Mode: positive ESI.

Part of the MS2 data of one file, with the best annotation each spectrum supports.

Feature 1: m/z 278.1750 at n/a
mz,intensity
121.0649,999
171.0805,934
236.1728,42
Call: Composition C16H24NO3+; not identified further. Confidence 0.99.

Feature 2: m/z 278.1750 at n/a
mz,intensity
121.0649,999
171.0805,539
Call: Composition C16H24NO3+; not identified further. Confidence 0.99.

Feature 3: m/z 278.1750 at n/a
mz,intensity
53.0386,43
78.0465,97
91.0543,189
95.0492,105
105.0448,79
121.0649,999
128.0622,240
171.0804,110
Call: Fragments: 121.0649 C8H9O+, 95.0492 C6H7O+, 91.0543 C7H7+. Composition C16H24NO3+; not identified further. Confidence 0.99.

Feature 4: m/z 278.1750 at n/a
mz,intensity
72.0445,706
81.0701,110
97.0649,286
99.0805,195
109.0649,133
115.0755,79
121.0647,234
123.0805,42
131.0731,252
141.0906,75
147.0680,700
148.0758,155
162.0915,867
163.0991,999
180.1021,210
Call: Fragment formulas: 162.0915 C10H12NO+, 97.0649 C6H9O+, 72.0445 C3H6NO+. Composition C16H24NO3+; not identified further. Confidence 0.97.

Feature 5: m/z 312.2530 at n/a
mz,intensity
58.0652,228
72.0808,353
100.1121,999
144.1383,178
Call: Assigned ions: 100.1121 C6H14N+, 72.0808 C4H10N+. Composition C18H34NO3+; not identified further. Likely class: Organooxygen compounds. Confidence 0.99.
Ranked candidates for C18H33NO3 [M+H]+: CCCN(CC)CC1COC2(C=C(O)C(C(C)(C)C)CC2)O1: 0.08; CCCN(CC)CC1COC2(C=CC(C(C)(C)CO)CC2)O1: 0.07; CCCN(CC)CC1COC2(C=CC(O)(C(C)(C)C)CC2)O1: 0.03; something else: 0.82

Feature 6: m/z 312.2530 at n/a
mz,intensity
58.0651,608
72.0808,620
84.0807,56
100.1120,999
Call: Main product ions: 100.1120 C6H14N+, 72.0808 C4H10N+. Composition C18H34NO3+; not identified further. Confidence 0.99.
Ranked candidates for C18H33NO3 [M+H]+: CCCN(CC)CC1COC2(C=C(O)C(C(C)(C)C)CC2)O1: 0.08; CCCN(CC)CC1COC2(C=CC(C(C)(C)CO)CC2)O1: 0.07; CCCN(CC)CC1COC2(C=CC(O)(C(C)(C)C)CC2)O1: 0.03; something else: 0.82

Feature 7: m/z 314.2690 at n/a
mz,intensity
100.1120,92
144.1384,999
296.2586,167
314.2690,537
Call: Fragments: 296.2586 C18H34NO2+, 144.1384 C8H18NO+, 100.1120 C6H14N+. Composition C18H36NO3+; not identified further. Confidence 0.99.

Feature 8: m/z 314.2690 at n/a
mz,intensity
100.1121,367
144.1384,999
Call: Peaks explained: 144.1384 C8H18NO+, 100.1121 C6H14N+. Composition C18H36NO3+; not identified further. Confidence 0.99.

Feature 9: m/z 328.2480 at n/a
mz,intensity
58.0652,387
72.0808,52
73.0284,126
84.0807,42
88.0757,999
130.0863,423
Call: Main product ions: 130.0863 C6H12NO2+, 88.0757 C4H10NO+, 58.0652 C3H8N+. C18H34NO4+; most likely C18H33NO4 as [M+H]+. No structure assigned. Confidence 0.89.
Ranked candidates for C18H33NO4 [M+H]+: CCN(CCC(=O)O)CC1COC2(CCC(C(C)(C)C)CC2)O1: 0.19; CCN(CCC=O)C(O)C1COC2(CCC(C(C)(C)C)CC2)O1: 0.18; CCN(C=C(O)CO)CC1COC2(CCC(C(C)(C)C)CC2)O1: 0.05; CC(O)N(CCC=O)CC1COC2(CCC(C(C)(C)C)CC2)O1: 0.05; something else: 0.53
